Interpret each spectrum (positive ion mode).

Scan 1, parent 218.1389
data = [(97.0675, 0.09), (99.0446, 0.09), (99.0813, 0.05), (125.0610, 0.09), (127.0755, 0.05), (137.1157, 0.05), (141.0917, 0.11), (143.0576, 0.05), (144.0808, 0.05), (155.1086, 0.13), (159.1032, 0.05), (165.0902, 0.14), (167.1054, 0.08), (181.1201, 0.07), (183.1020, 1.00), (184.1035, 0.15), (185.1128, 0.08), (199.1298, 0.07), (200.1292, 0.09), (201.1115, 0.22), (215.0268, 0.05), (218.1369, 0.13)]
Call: Assigned ions: 201.1115 C10H17O4+, 183.1020 C10H15O3+, 165.0902 C10H13O2+, 141.0917 C8H13O2+. Likely formula C10H16O4 ([M+NH4]+, ion C10H20NO4+). Estimated probability 0.91. Eluted at 1.9 min.
Possible structures for C10H16O4 [M+NH4]+ (probability): 6,9-dioxo-decanoic acid, CC(=O)CCC(=O)CCCCC(=O)O (0.31) | 2-[1-(carboxymethyl)cyclohexyl]acetic acid, O=C(O)CC1(CC(=O)O)CCCCC1 (0.05) | other (0.64)

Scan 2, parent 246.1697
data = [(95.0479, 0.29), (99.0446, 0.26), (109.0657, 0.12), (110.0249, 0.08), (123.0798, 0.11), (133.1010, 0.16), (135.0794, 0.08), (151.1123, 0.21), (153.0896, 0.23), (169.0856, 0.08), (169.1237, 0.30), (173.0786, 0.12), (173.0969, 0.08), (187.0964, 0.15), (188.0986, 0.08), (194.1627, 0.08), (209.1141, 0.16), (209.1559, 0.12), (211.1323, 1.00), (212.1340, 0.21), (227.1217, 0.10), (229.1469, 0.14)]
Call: Peaks explained: 211.1323 C12H19O3+, 151.1123 C10H15O+, 133.1010 C10H13+, 99.0446 C5H7O2+. Ion formula C12H24NO4+; adduct and structure open. Estimated probability 0.93. Eluted at 2.3 min.

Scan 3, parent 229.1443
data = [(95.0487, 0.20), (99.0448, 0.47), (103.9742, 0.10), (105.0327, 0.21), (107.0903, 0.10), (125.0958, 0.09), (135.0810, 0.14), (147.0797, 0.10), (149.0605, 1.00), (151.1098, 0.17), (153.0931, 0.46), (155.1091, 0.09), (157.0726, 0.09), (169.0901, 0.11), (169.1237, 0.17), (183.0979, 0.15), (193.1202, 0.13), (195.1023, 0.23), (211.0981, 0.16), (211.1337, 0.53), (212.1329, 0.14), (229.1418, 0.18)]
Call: Peaks explained: 211.1337 C12H19O3+, 149.0605 C9H9O2+, 99.0448 C5H7O2+. Ion formula C12H21O4+; adduct and structure open. Estimated probability 0.93. Eluted at 2.4 min.
Possible structures for C12H20O4 [M+H]+ (probability): COC1OC2(C)CCC3CCCCC31OO2 (0.14) | other (0.86)

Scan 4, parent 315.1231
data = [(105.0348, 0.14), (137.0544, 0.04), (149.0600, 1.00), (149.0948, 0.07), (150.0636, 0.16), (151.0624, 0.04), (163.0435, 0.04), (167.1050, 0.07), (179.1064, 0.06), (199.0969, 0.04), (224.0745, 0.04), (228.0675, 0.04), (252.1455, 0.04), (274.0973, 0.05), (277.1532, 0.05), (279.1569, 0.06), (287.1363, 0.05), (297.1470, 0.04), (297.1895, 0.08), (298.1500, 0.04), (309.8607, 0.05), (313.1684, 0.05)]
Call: Fragment formulas: 199.0969 C10H15O4+, 179.1064 C11H15O2+, 149.0600 C9H9O2+. Likely formula C18H18O5 ([M+H]+, ion C18H19O5+). Estimated probability 0.93. Eluted at 2.5 min.
Possible structures for C18H18O5 [M+H]+ (probability): Diethylene glycol dibenzoate, O=C(OCCOCCOC(=O)c1ccccc1)c1ccccc1 (0.21) | other (0.79)

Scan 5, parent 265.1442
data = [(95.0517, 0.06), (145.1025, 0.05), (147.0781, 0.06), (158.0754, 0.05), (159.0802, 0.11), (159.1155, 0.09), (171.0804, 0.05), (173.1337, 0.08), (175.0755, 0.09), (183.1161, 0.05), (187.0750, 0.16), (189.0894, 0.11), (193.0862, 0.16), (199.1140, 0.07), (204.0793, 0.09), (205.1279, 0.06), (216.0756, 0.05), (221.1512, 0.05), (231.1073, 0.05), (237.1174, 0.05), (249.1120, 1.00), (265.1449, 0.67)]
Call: Fragments: 249.1120 C14H17O4+, 193.0862 C11H13O3+, 187.0750 C12H11O2+, 159.0802 C11H11O+. Ion formula C15H21O4+; adduct and structure open. Estimated probability 0.97. Eluted at 2.6 min.

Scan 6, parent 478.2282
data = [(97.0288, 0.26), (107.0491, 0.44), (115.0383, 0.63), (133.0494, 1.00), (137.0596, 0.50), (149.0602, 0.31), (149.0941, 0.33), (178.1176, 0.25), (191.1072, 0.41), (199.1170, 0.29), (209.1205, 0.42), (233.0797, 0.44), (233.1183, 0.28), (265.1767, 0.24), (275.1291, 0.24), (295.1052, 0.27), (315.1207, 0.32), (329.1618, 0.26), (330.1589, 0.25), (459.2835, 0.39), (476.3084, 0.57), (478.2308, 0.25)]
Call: Assigned ions: 137.0596 C8H9O2+, 133.0494 C5H9O4+, 115.0383 C5H7O3+, 107.0491 C7H7O+. Ion formula C21H36NO11+; adduct and structure open. Class: Fatty Acyls. Estimated probability 0.92. Eluted at 2.6 min.

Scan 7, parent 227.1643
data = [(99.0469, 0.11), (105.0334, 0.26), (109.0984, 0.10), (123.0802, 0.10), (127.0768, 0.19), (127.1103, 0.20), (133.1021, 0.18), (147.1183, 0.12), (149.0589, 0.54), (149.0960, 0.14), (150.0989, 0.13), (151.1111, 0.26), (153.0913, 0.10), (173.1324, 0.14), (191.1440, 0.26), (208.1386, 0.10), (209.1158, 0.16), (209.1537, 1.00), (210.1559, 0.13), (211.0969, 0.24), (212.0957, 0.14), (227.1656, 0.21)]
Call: Fragment formulas: 209.1537 C13H21O2+, 105.0334 C7H5O+. Likely formula C13H22O3 ([M+H]+, ion C13H23O3+). Estimated probability 0.94. Eluted at 2.7 min.

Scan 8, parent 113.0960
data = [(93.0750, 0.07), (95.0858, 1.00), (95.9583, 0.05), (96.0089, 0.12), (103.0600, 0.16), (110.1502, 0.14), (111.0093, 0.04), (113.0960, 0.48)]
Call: Likely formula C7H12O ([M+H]+, ion C7H13O+). Estimated probability 0.96. Eluted at 2.7 min.
Possible structures for C7H12O [M+H]+ (probability): 2-methylcyclohexanone, CC1CCCCC1=O (0.44) | 5-Methyl-5-hexen-2-one, C=C(C)CCC(C)=O (0.04) | other (0.52)

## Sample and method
Species: Homo sapiens
Mass spectrometer: maXis
Preparation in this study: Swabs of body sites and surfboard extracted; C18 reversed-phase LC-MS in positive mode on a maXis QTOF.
Sample metadata: method: C18 reversed phase, positive mode, maXis; material: skin swab: Hand
Title: Surferbiome Ireland
MassIVE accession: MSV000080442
